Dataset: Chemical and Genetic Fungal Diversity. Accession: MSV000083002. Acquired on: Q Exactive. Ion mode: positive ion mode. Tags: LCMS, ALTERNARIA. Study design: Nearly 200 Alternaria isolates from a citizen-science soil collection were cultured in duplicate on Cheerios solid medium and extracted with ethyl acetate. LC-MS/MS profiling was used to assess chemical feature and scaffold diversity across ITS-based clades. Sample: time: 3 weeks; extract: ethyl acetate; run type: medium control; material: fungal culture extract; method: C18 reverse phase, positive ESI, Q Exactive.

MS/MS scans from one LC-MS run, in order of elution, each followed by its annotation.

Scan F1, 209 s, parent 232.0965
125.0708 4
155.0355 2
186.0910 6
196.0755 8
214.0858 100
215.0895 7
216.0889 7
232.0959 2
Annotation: Ion C13H14NO3+, likely [M+H]+ of C13H13NO3; structure open. Confidence 0.81.
Peak formulas, by exact mass: m/z 186.0910 C12H12NO+ loss of CH2O2; m/z 196.0755 C13H10NO+ loss of 2 H2O; m/z 214.0858 C13H12NO2+ loss of H2O; m/z 232.0959 C13H14NO3+ precursor

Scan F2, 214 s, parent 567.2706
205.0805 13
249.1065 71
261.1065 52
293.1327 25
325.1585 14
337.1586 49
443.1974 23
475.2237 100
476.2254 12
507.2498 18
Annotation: Unassigned.

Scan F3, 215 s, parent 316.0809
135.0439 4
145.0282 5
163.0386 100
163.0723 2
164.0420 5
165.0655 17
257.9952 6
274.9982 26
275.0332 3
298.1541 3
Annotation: The ion is C16H14NO6+. Confidence 0.99.
Peak formulas, by exact mass: m/z 145.0282 C9H5O2+; m/z 163.0386 C9H7O3+

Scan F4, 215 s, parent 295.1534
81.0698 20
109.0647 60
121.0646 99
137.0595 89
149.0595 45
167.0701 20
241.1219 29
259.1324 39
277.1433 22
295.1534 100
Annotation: Ion C16H23O5+, likely [M+H]+ of C16H22O5; structure open. Confidence 0.94.
Peak formulas, by exact mass: m/z 81.0698 C6H9+; m/z 109.0647 C7H9O+; m/z 121.0646 C8H9O+; m/z 137.0595 C8H9O2+; m/z 149.0595 C9H9O2+; m/z 167.0701 C9H11O3+; m/z 241.1219 C16H17O2+ loss of 3 H2O; m/z 259.1324 C16H19O3+ loss of 2 H2O; m/z 277.1433 C16H21O4+ loss of H2O; m/z 295.1534 C16H23O5+ precursor

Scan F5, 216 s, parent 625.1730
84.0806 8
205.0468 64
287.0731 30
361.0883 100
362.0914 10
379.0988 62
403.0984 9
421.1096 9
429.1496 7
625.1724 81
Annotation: Ion C26H34NaO16+, likely [M+Na]+ of C26H34O16; structure open. Likely class: Cinnamic acids and derivatives. Confidence 0.99.
Peak formulas, by exact mass: m/z 205.0468 C9H10NaO4+; m/z 287.0731 C10H16NaO8+; m/z 361.0883 C16H18NaO8+; m/z 379.0988 C16H20NaO9+; m/z 403.0984 C18H20NaO9+; m/z 421.1096 C18H22NaO10+; m/z 625.1724 C26H34NaO16+ precursor

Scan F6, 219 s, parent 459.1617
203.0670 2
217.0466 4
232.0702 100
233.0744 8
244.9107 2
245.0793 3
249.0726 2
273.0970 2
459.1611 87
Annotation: Ion C22H28NaO9+, likely [M+Na]+ of C22H28O9; structure open. Confidence 0.96.
Peak formulas, by exact mass: m/z 217.0466 C10H10NaO4+; m/z 232.0702 C11H13NaO4+•; m/z 459.1611 C22H28NaO9+ precursor
Candidates for C22H28O9 [M+Na]+, with the chance of each: COc1cc(C(O)C(CO)Oc2c(OC)cc(C=CCO)cc2OC)cc(OC)c1O, p=0.49; none of these, p=0.51

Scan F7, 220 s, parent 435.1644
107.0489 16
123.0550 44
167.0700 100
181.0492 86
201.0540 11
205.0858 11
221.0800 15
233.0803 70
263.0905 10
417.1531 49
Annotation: Ion C22H27O9+, likely [M+H]+ of C22H26O9; structure open. Likely class: Furanoid lignans. Confidence 0.98.
Peak formulas, by exact mass: m/z 107.0489 C7H7O+; m/z 167.0700 C9H11O3+; m/z 181.0492 C9H9O4+; m/z 201.0540 C12H9O3+; m/z 205.0858 C12H13O3+; m/z 221.0800 C12H13O4+; m/z 233.0803 C13H13O4+; m/z 263.0905 C14H15O5+; m/z 417.1531 C22H25O8+ loss of H2O
Candidates for C22H26O9 [M+H]+, with the chance of each: Ciwujiatone, COc1cc(C(=O)C2COC(c3cc(OC)c(O)c(OC)c3)C2CO)cc(OC)c1O, p=0.45; COc1cc(C2OCC3C2COC3(O)c2cc(OC)c(O)c(OC)c2)cc(OC)c1O (in silico), p=0.03; none of these, p=0.52

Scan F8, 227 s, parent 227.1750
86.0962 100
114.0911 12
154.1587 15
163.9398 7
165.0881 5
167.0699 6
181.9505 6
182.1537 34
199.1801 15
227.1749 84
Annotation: Ion C12H23N2O2+, likely [M+H]+ of C12H22N2O2; structure open. Likely class: Carboxylic acids and derivatives. Confidence 0.95.
Peak formulas, by exact mass: m/z 86.0962 C5H12N+; m/z 114.0911 C6H12NO+; m/z 154.1587 C10H20N+ loss of C2H3NO2; m/z 182.1537 C11H20NO+ loss of CH3NO; m/z 199.1801 C11H23N2O+ loss of CO; m/z 227.1749 C12H23N2O2+ precursor
Candidates for C12H22N2O2 [M+H]+, with the chance of each: Cyclo(L-leucyl-leucyl), CC(C)CC1NC(=O)C(CC(C)C)NC1=O, p=0.51; Cyclo-(Leu-Ile), CCC(C)C1N=C(O)C(CC(C)C)N=C1O, p=0.04; none of these, p=0.45

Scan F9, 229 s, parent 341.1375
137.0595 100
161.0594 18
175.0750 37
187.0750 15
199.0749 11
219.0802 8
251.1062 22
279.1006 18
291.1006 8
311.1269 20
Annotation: The ion is C20H21O5+. Confidence 1.00.
Peak formulas, by exact mass: m/z 137.0595 C8H9O2+; m/z 161.0594 C10H9O2+; m/z 175.0750 C11H11O2+; m/z 187.0750 C12H11O2+; m/z 199.0749 C13H11O2+; m/z 219.0802 C16H11O+; m/z 251.1062 C17H15O2+ loss of C3H6O3; m/z 279.1006 C18H15O3+ loss of C2H6O2; m/z 291.1006 C19H15O3+ loss of CH6O2; m/z 311.1269 C19H19O4+ loss of CH2O

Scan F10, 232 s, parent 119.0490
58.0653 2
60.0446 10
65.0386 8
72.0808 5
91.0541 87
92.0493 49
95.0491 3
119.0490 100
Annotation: The ion is C8H7O+. Possibly formed in the source. Confidence 0.99.
Peak formulas, by exact mass: m/z 65.0386 C5H5+ loss of C3H2O; m/z 91.0541 C7H7+ loss of CO; m/z 119.0490 C8H7O+ precursor

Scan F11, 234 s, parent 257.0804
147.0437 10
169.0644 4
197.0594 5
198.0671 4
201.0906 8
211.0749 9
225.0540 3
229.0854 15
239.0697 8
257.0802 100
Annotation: The ion is C15H13O4+. Confidence 1.00.
Peak formulas, by exact mass: m/z 147.0437 C9H7O2+; m/z 169.0644 C12H9O+ loss of C3H4O3; m/z 197.0594 C13H9O2+ loss of C2H4O2; m/z 198.0671 C13H10O2+•; m/z 201.0906 C13H13O2+ loss of C2O2; m/z 211.0749 C14H11O2+ loss of CH2O2; m/z 225.0540 C14H9O3+ loss of CH4O; m/z 229.0854 C14H13O3+ loss of CO; m/z 239.0697 C15H11O3+ loss of H2O; m/z 257.0802 C15H13O4+ precursor

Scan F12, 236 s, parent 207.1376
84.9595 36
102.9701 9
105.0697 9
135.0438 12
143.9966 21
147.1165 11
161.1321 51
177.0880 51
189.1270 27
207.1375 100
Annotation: The ion is C13H19O2+. Confidence 0.98.
Peak formulas, by exact mass: m/z 105.0697 C8H9+; m/z 135.0438 C8H7O2+ loss of C5H12; m/z 147.1165 C11H15+ loss of C2H4O2; m/z 161.1321 C12H17+ loss of CH2O2; m/z 189.1270 C13H17O+ loss of H2O; m/z 207.1375 C13H19O2+ precursor

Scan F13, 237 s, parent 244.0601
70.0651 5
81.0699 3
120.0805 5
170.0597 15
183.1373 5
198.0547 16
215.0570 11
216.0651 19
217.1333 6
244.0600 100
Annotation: The ion is C13H10NO4+. Confidence 0.97.
Peak formulas, by exact mass: m/z 170.0597 C11H8NO+ loss of C2H2O3; m/z 198.0547 C12H8NO2+ loss of CH2O2; m/z 215.0570 C12H9NO3+•; m/z 216.0651 C12H10NO3+ loss of CO; m/z 244.0600 C13H10NO4+ precursor
Candidates for C13H9NO4 [M+H]+, with the chance of each: 1,3,7-trihydroxy-10H-acridin-9-one, O=c1c2cc(O)ccc2[nH]c2cc(O)cc(O)c12, p=0.15; 1,3,5-trihydroxy-10H-acridin-9-one, O=c1c2cccc(O)c2[nH]c2cc(O)cc(O)c12, p=0.05; none of these, p=0.80

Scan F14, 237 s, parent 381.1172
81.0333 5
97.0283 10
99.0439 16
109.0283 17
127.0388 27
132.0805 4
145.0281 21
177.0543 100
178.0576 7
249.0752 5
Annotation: The ion is C18H21O9+. Likely class: Cinnamic acids and derivatives. Confidence 0.99.
Peak formulas, by exact mass: m/z 81.0333 C5H5O+; m/z 97.0283 C5H5O2+; m/z 99.0439 C5H7O2+; m/z 109.0283 C6H5O2+; m/z 127.0388 C6H7O3+; m/z 145.0281 C9H5O2+; m/z 177.0543 C10H9O3+; m/z 249.0752 C13H13O5+
Candidates for C18H22O10 [M+H-H2O]+, with the chance of each: COc1cc(C=CC(=O)OCC2OC(O)C(O)C(OC(C)=O)C2O)ccc1O (in silico), p=0.09; COc1cc(C=CC(=O)OC2C(O)OC(CO)C(O)C2OC(C)=O)ccc1O, p=0.05; COc1cc(C=CC(=O)OCC2OC(O)C(O)C(O)C2OC(C)=O)ccc1O (in silico), p=0.03; none of these, p=0.83

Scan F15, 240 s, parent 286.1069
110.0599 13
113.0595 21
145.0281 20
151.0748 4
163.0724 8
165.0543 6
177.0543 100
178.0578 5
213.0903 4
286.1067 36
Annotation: Ion C16H16NO4+, likely [M+H]+ of C16H15NO4; structure open. Likely class: Cinnamic acids and derivatives. Confidence 0.99.
Peak formulas, by exact mass: m/z 110.0599 C6H8NO+; m/z 113.0595 C6H9O2+; m/z 145.0281 C9H5O2+; m/z 151.0748 C9H11O2+; m/z 165.0543 C9H9O3+; m/z 177.0543 C10H9O3+; m/z 213.0903 C14H13O2+ loss of C2H3NO2; m/z 286.1067 C16H16NO4+ precursor

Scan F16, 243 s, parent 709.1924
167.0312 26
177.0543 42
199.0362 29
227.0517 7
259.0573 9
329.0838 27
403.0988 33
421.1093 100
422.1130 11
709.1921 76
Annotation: Ion C30H38NaO18+, likely [M+Na]+ of C30H38O18; structure open. Likely class: Carboxylic acids and derivatives. Confidence 0.99.
Peak formulas, by exact mass: m/z 167.0312 C6H8NaO4+; m/z 177.0543 C10H9O3+; m/z 199.0362 C10H8NaO3+; m/z 227.0517 C8H12NaO6+; m/z 259.0573 C12H12NaO5+; m/z 329.0838 C12H18NaO9+; m/z 403.0988 C18H20NaO9+; m/z 421.1093 C18H22NaO10+; m/z 709.1921 C30H38NaO18+ precursor
Candidates for C30H38O18 [M+Na]+, with the chance of each: COc1cc(C=CC(=O)OCC2OC(COC(C)=O)(OC3OC(COC(C)=O)C(OC(C)=O)C(OC(C)=O)C3O)C(O)C2O)ccc1O (in silico), p=0.15; COc1cc(C=CC(=O)OC2C(O)C(CO)OC2(COC(C)=O)OC2OC(COC(C)=O)C(O)C(OC(C)=O)C2OC(C)=O)ccc1O, p=0.05; COc1cc(C=CC(=O)OCC2OC(COC(C)=O)(OC3OC(COC(C)=O)C(OC(C)=O)C(O)C3OC(C)=O)C(O)C2O)ccc1O, p=0.05; none of these, p=0.75

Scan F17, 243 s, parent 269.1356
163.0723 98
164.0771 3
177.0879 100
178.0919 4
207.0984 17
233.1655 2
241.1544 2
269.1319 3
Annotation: The ion is C12H22NaO5+. This ion alone may not settle the call. Confidence 0.92.
Peak formulas, by exact mass: m/z 163.0723 C8H12NaO2+; m/z 177.0879 C9H14NaO2+ loss of C3H8O3; m/z 207.0984 C10H16NaO3+ loss of C2H6O2

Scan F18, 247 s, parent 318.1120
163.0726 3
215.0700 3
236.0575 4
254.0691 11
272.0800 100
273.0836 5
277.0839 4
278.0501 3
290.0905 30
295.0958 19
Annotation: No annotation.

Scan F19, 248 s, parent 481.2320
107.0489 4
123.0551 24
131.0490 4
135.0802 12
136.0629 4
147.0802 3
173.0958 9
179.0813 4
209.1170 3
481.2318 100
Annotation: The ion is C27H33N2O6+. Likely class: Benzene and substituted derivatives. Confidence 0.94.
Peak formulas, by exact mass: m/z 107.0489 C7H7O+; m/z 123.0551 C6H7N2O+; m/z 131.0490 C9H7O+; m/z 135.0802 C9H11O+; m/z 136.0629 C7H8N2O+•; m/z 147.0802 C10H11O+; m/z 173.0958 C12H13O+; m/z 179.0813 C9H11N2O2+; m/z 209.1170 C12H17O3+; m/z 481.2318 C27H33N2O6+ precursor

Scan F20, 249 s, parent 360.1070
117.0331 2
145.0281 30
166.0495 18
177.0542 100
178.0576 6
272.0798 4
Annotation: Ion C18H18NO7+, likely [M+H]+ of C18H17NO7; structure open. Likely class: Cinnamic acids and derivatives. Confidence 0.97.
Peak formulas, by exact mass: m/z 145.0281 C9H5O2+; m/z 166.0495 C8H8NO3+; m/z 177.0542 C10H9O3+

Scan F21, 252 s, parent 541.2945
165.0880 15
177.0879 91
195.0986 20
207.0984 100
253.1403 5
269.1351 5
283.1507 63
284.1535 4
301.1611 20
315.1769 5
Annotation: No annotation.

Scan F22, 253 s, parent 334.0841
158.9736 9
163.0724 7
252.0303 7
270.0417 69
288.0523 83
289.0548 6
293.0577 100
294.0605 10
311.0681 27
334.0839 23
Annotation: Unknown.

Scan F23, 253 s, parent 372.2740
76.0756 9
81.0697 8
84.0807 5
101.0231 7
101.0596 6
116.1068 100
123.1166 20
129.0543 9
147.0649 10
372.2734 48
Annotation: The ion is C20H38NO5+. Likely class: Fatty Acyls. Confidence 0.98.
Peak formulas, by exact mass: m/z 76.0756 C3H10NO+; m/z 81.0697 C6H9+; m/z 84.0807 C5H10N+; m/z 101.0231 C4H5O3+; m/z 101.0596 C5H9O2+; m/z 116.1068 C6H14NO+; m/z 123.1166 C9H15+; m/z 129.0543 C6H9O3+; m/z 147.0649 C6H11O4+; m/z 372.2734 C20H38NO5+ precursor

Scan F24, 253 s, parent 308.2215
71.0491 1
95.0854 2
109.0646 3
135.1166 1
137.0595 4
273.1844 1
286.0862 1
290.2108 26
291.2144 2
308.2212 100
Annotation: The ion is C18H30NO3+. Confidence 0.99.
Peak formulas, by exact mass: m/z 71.0491 C4H7O+; m/z 95.0854 C7H11+; m/z 109.0646 C7H9O+; m/z 135.1166 C10H15+; m/z 137.0595 C8H9O2+; m/z 273.1844 C18H25O2+ loss of H2O + NH3; m/z 290.2108 C18H28NO2+ loss of H2O; m/z 308.2212 C18H30NO3+ precursor

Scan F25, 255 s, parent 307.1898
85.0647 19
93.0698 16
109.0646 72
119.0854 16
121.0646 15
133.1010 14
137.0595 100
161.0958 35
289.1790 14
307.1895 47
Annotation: The ion is C18H27O4+. Confidence 0.99.
Peak formulas, by exact mass: m/z 85.0647 C5H9O+; m/z 93.0698 C7H9+; m/z 109.0646 C7H9O+; m/z 119.0854 C9H11+; m/z 121.0646 C8H9O+; m/z 133.1010 C10H13+; m/z 137.0595 C8H9O2+; m/z 161.0958 C11H13O+; m/z 289.1790 C18H25O3+ loss of H2O; m/z 307.1895 C18H27O4+ precursor

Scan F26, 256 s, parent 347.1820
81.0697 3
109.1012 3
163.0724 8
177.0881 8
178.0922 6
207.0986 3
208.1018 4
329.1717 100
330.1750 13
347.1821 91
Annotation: Ion C18H28NaO5+, likely [M+Na]+ of C18H28O5; structure open. Confidence 0.92.
Peak formulas, by exact mass: m/z 163.0724 C8H12NaO2+; m/z 177.0881 C9H14NaO2+; m/z 329.1717 C18H26NaO4+ loss of H2O; m/z 347.1821 C18H28NaO5+ precursor
Candidates for C18H28O5 [M+Na]+, with the chance of each: Hymeglusin, CC(=CC(=O)O)C=C(C)CC(C)CCCCC1OC(=O)C1CO, p=0.24; CCC1C(=O)CC(O)C1C=CC(O)CC=CCCCCC(=O)O, p=0.07; CCC(O)C=CC1C(O)CC(=O)C1CC=CCCCCC(=O)O, p=0.04; CCC=CCC1C(O)CC(=O)C1C=CC(O)CCCCC(=O)O, p=0.04; none of these, p=0.61

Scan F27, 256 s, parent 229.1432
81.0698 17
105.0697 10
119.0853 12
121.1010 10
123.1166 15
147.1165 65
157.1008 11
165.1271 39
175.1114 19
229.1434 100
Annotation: Tentative: FA 12:2;O2 (C12H20O4, [M+H]+). (fatty acid).
Peak formulas, by exact mass: m/z 81.0698 C6H9+; m/z 105.0697 C8H9+; m/z 119.0853 C9H11+; m/z 121.1010 C9H13+; m/z 123.1166 C9H15+; m/z 147.1165 C11H15+ loss of CH6O4; m/z 157.1008 C12H13+ loss of H8O4; m/z 165.1271 C11H17O+ loss of CH2O2 + H2O; m/z 175.1114 C12H15O+ loss of 3 H2O; m/z 229.1434 C12H21O4+ precursor

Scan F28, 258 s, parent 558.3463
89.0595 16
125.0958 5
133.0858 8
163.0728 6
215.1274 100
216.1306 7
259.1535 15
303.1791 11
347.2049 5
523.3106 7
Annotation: Ion C25H52NO12+, likely [M+NH4]+ of C25H48O12; structure open. Confidence 0.99.
Peak formulas, by exact mass: m/z 89.0595 C4H9O2+; m/z 125.0958 C8H13O+; m/z 133.0858 C6H13O3+; m/z 215.1274 C11H19O4+; m/z 259.1535 C13H23O5+; m/z 303.1791 C15H27O6+; m/z 523.3106 C25H47O11+ loss of H2O + NH3
Candidates for C25H48O12 [M+NH4]+, with the chance of each: O=C(O)CCCCCCCC(=O)OCCOCCOCCOCCOCCOCCOCCOCCO (in silico), p=0.13; O=C(CCCCCCCC(=O)OCCOCCOCCOCCO)OCCOCCOCCOCCO (in silico), p=0.09; none of these, p=0.78

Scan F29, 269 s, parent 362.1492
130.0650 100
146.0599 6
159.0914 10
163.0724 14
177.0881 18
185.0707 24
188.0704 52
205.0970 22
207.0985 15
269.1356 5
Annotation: Tentative: Indole-3-acetyl-L-tryptophan (C21H19N3O3, [M+H]+), O=C(Cc1c[nH]c2ccccc12)NC(Cc1c[nH]c2ccccc12)C(=O)O, or a close isomer. Belongs to Carboxylic acids and derivatives.
Peak formulas, by exact mass: m/z 130.0650 C9H8N+; m/z 146.0599 C9H8NO+; m/z 159.0914 C10H11N2+; m/z 185.0707 C11H9N2O+; m/z 188.0704 C11H10NO2+; m/z 205.0970 C11H13N2O2+

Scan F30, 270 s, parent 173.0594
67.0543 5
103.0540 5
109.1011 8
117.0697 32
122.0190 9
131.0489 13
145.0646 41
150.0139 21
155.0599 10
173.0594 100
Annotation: The ion is C11H9O2+. Confidence 1.00.
Peak formulas, by exact mass: m/z 103.0540 C8H7+ loss of C3H2O2; m/z 117.0697 C9H9+ loss of C2O2; m/z 131.0489 C9H7O+ loss of C2H2O; m/z 145.0646 C10H9O+ loss of CO; m/z 173.0594 C11H9O2+ precursor

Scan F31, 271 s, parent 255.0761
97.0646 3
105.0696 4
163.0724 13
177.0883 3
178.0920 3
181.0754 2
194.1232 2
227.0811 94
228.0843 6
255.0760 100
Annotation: Ion C14H11N2O3+, likely [M+H]+ of C14H10N2O3; structure open. Confidence 0.95.
Peak formulas, by exact mass: m/z 227.0811 C13H11N2O2+ loss of CO; m/z 255.0760 C14H11N2O3+ precursor
Candidates for C14H10N2O3 [M+H]+, with the chance of each: 9H-Pyrido(3,4-b)indole-3-carboxylic acid, 1-acetyl-, CC(=O)c1nc(C(=O)O)cc2c1[nH]c1ccccc12, p=0.29; 5-methyl-4-oxo-1H-1,10-phenanthroline-2-carboxylic acid, Cc1cc2cccnc2c2[nH]c(C(=O)O)cc(=O)c12, p=0.04; none of these, p=0.67

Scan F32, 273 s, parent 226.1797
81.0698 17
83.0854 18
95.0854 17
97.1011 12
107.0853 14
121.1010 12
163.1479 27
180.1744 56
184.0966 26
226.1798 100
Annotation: The ion is C13H24NO2+. Confidence 1.00.
Peak formulas, by exact mass: m/z 81.0698 C6H9+; m/z 83.0854 C6H11+; m/z 95.0854 C7H11+; m/z 97.1011 C7H13+; m/z 107.0853 C8H11+; m/z 121.1010 C9H13+; m/z 163.1479 C12H19+ loss of CH5NO2; m/z 180.1744 C12H22N+ loss of CH2O2; m/z 226.1798 C13H24NO2+ precursor

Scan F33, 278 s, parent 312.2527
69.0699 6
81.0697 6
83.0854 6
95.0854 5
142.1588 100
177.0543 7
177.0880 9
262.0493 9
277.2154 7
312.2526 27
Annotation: The ion is C18H34NO3+. Confidence 0.99.
Peak formulas, by exact mass: m/z 69.0699 C5H9+; m/z 81.0697 C6H9+; m/z 83.0854 C6H11+; m/z 95.0854 C7H11+; m/z 142.1588 C9H20N+; m/z 277.2154 C18H29O2+ loss of H2O + NH3; m/z 312.2526 C18H34NO3+ precursor

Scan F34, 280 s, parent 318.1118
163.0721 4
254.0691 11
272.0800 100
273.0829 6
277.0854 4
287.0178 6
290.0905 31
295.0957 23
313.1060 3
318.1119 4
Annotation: Unknown.

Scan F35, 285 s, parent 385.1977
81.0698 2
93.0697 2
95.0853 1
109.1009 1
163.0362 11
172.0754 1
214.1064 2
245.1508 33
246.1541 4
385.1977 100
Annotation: The ion is C21H30NaO5+. Confidence 0.95.
Peak formulas, by exact mass: m/z 81.0698 C6H9+; m/z 93.0697 C7H9+; m/z 109.1009 C8H13+; m/z 163.0362 C7H8NaO3+; m/z 245.1508 C14H22NaO2+; m/z 385.1977 C21H30NaO5+ precursor
Candidates for C21H30O5 [M+Na]+, with the chance of each: Talarolutin A, CC1CC(=O)C2=C(O1)OC1(C)CCC3C(C)(C)C(O)CC(=O)C3(C)C1C2, p=0.06; CC1CC(=O)C2=C(O1)OC1(C)CCC3(O)C(C)(C)CCC(=O)C3(C)C1C2, p=0.04; none of these, p=0.90

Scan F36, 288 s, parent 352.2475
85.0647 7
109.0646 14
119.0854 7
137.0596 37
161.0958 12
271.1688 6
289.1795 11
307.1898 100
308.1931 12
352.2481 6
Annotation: Ion C20H34NO4+, likely [M+NH4]+ of C20H30O4; structure open. Confidence 0.95.
Peak formulas, by exact mass: m/z 85.0647 C5H9O+; m/z 109.0646 C7H9O+; m/z 119.0854 C9H11+; m/z 137.0596 C8H9O2+; m/z 161.0958 C11H13O+; m/z 271.1688 C18H23O2+ loss of C2H11NO2; m/z 289.1795 C18H25O3+ loss of C2H9NO; m/z 307.1898 C18H27O4+ loss of C2H7N; m/z 352.2481 C20H34NO4+ precursor

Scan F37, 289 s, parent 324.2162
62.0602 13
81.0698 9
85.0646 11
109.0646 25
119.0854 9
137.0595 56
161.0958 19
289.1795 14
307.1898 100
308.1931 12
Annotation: The ion is C18H30NO4+. Confidence 0.99.
Peak formulas, by exact mass: m/z 81.0698 C6H9+; m/z 85.0646 C5H9O+; m/z 109.0646 C7H9O+; m/z 119.0854 C9H11+; m/z 137.0595 C8H9O2+; m/z 161.0958 C11H13O+; m/z 289.1795 C18H25O3+ loss of H2O + NH3; m/z 307.1898 C18H27O4+ loss of NH3

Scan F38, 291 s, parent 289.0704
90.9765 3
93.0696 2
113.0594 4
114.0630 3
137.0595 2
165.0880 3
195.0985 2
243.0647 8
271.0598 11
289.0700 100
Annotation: The ion is C15H13O6+. Confidence 0.99.
Peak formulas, by exact mass: m/z 93.0696 C7H9+; m/z 137.0595 C8H9O2+; m/z 243.0647 C14H11O4+ loss of CH2O2; m/z 271.0598 C15H11O5+ loss of H2O; m/z 289.0700 C15H13O6+ precursor
